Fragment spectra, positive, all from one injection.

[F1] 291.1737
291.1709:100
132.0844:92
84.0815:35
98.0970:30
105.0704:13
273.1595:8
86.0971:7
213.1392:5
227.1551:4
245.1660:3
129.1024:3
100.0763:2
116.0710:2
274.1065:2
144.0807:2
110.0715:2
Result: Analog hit: Met-Leu | CSCCC(N)C(=O)NC(CC(C)C)C(=O)O | [M+H]+ | delta +28.0313 | +C2H4. Ion C13H27N2O3S+, neutral C13H26N2O3S. The formula is firmer than the structure. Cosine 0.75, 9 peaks. tR 3.1 min.
Annotated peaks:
  84.0815 = C5H10N+
  86.0971 = C5H12N+
  98.0970 = C6H12N+
  116.0710 = C5H10NO2+
  132.0844 = C6H14NS+
  291.1709 = C13H27N2O3S+ (precursor)

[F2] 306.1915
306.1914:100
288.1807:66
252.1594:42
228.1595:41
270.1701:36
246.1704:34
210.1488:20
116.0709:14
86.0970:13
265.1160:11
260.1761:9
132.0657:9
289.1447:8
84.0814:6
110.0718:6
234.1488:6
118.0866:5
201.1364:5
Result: Ion formula probably C14H28NO6+. Estimated probability 0.70. tR 3.2 min.
Annotated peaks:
  84.0814 = C5H10N+
  86.0970 = C5H12N+
  116.0709 = C5H10NO2+
  118.0866 = C5H12NO2+
  132.0657 = C5H10NO3+
  210.1488 = C12H20NO2+
  228.1595 = C12H22NO3+
  234.1488 = C14H20NO2+
  246.1704 = C12H24NO4+
  252.1594 = C14H22NO3+
  270.1701 = C14H24NO4+
  288.1807 = C14H26NO5+
  306.1914 = C14H28NO6+ (precursor)

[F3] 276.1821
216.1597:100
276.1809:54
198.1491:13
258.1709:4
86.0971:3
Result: C13H26NO5+; most likely C13H25NO5 as [M+H]+. No structure assigned. Estimated probability 0.94. tR 3.2 min.
Annotated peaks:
  198.1491 = C11H20NO2+
  216.1597 = C11H22NO3+
  276.1809 = C13H26NO5+ (precursor)

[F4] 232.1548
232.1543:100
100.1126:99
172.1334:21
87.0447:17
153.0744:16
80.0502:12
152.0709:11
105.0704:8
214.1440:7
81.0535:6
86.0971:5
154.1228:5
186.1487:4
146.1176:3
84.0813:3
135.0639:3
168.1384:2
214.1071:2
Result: Ion formula C11H22NO4+; adduct and structure open. Class: Carboxylic acids and derivatives. Estimated probability 0.99. tR 3.1 min.
Annotated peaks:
  80.0502 = C5H6N+
  86.0971 = C5H12N+
  87.0447 = C4H7O2+
  100.1126 = C6H14N+
  105.0704 = C8H9+
  152.0709 = C8H10NO2+
  154.1228 = C9H16NO+
  172.1334 = C9H18NO2+
  186.1487 = C10H20NO2+
  214.1440 = C11H20NO3+
  232.1543 = C11H22NO4+ (precursor)

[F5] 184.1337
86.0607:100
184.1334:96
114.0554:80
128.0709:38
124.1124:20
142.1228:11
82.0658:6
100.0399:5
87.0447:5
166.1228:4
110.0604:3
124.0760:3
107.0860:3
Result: Ion formula C10H18NO2+; adduct and structure open. Estimated probability 0.99. tR 3.2 min.
Annotated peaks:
  82.0658 = C5H8N+
  86.0607 = C4H8NO+
  87.0447 = C4H7O2+
  100.0399 = C4H6NO2+
  114.0554 = C5H8NO2+
  124.1124 = C8H14N+
  128.0709 = C6H10NO2+
  142.1228 = C8H16NO+
  184.1334 = C10H18NO2+ (precursor)

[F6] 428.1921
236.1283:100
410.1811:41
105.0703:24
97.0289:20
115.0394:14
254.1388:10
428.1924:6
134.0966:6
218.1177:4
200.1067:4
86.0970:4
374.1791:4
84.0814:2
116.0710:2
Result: Level 4: C20H30NO9+. tR 3.1 min.
Annotated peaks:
  97.0289 = C5H5O2+
  105.0703 = C8H9+
  115.0394 = C5H7O3+
  134.0966 = C9H12N+
  218.1177 = C13H16NO2+
  236.1283 = C13H18NO3+
  254.1388 = C13H20NO4+
  410.1811 = C20H28NO8+
  428.1924 = C20H30NO9+ (precursor)

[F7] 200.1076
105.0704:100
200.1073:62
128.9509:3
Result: Ion formula C13H14NO+; adduct and structure open. Estimated probability 0.99. tR 3.2 min.
Annotated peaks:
  105.0704 = C8H9+
  200.1073 = C13H14NO+ (precursor)

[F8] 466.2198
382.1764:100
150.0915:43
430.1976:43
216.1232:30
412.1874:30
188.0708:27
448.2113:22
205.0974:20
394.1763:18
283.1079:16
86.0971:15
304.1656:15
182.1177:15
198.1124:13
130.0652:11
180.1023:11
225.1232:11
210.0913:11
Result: C22H32N3O8+; most likely C22H31N3O8 as [M+H]+. No structure assigned. Class: Carboxylic acids and derivatives. Estimated probability 0.92. tR 3.2 min.
Ranked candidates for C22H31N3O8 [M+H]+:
  CC(C)C(NCC(=O)C(O)C(O)C(O)CO)C(=O)NC(Cc1c[nH]c2ccccc12)C(=O)O (in silico) 8%
  CC(C)C(NCC1(O)OC(CO)C(O)C1O)C(=O)NC(Cc1c[nH]c2ccccc12)C(=O)O (in silico) 5%
  none of these 87%
Annotated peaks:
  86.0971 = C5H12N+
  130.0652 = C9H8N+
  150.0915 = C9H12NO+
  180.1023 = C10H14NO2+
  182.1177 = C10H16NO2+
  188.0708 = C11H10NO2+
  198.1124 = C10H16NO3+
  205.0974 = C11H13N2O2+
  210.0913 = C14H12NO+
  216.1232 = C10H18NO4+
  225.1232 = C11H17N2O3+
  304.1656 = C16H22N3O3+
  382.1764 = C21H24N3O4+
  394.1763 = C22H24N3O4+
  412.1874 = C22H26N3O5+
  430.1976 = C22H28N3O6+

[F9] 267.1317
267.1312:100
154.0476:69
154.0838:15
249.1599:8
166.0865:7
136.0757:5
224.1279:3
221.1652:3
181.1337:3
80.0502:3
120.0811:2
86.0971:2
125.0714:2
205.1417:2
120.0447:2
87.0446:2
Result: C11H20N2NaO4+; most likely C11H20N2O4 as [M+Na]+. No structure assigned. Class: Carboxylic acids and derivatives. Estimated probability 0.99. tR 3.2 min.
Annotated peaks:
  136.0757 = C8H10NO+
  154.0476 = C5H9NNaO3+
  154.0838 = C6H13NNaO2+
  166.0865 = C9H12NO2+
  267.1312 = C11H20N2NaO4+ (precursor)

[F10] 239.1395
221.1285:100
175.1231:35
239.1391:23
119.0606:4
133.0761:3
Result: C12H19N2O3+; most likely C12H18N2O3 as [M+H]+. No structure assigned. Estimated probability 0.83. tR 3.2 min.
Annotated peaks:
  175.1231 = C11H15N2+
  221.1285 = C12H17N2O2+
  239.1391 = C12H19N2O3+ (precursor)

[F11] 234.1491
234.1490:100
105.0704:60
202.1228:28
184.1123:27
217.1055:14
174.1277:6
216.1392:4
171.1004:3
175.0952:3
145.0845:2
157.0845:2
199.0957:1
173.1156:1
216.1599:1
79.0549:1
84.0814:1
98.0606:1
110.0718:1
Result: Ion formula C14H20NO2+; adduct and structure open. Estimated probability 0.97. tR 3.2 min.
Annotated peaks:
  105.0704 = C8H9+
  174.1277 = C12H16N+
  184.1123 = C13H14N+
  202.1228 = C13H16NO+
  216.1392 = C14H18NO+
  234.1490 = C14H20NO2+ (precursor)

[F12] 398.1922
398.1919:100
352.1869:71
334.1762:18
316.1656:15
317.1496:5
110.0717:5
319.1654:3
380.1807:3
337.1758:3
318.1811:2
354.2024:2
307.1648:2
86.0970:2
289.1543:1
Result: Ion formula probably C18H28N3O7+. Estimated probability 0.64. tR 3.2 min.
Annotated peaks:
  110.0717 = C5H8N3+
  316.1656 = C17H22N3O3+
  317.1496 = C17H21N2O4+
  319.1654 = C17H23N2O4+
  334.1762 = C17H24N3O4+
  352.1869 = C17H26N3O5+
  380.1807 = C18H26N3O6+
  398.1919 = C18H28N3O7+ (precursor)

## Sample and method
Source: Mus musculus
Instrument: Q Exactive
Preparation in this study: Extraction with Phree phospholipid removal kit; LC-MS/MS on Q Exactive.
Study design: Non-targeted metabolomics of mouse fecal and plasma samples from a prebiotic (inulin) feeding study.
Treatment: inulin prebiotic
Material: feces
Extract: Phree phospholipid removal kit
Data set: Plasma and Fecal Samples
Accession: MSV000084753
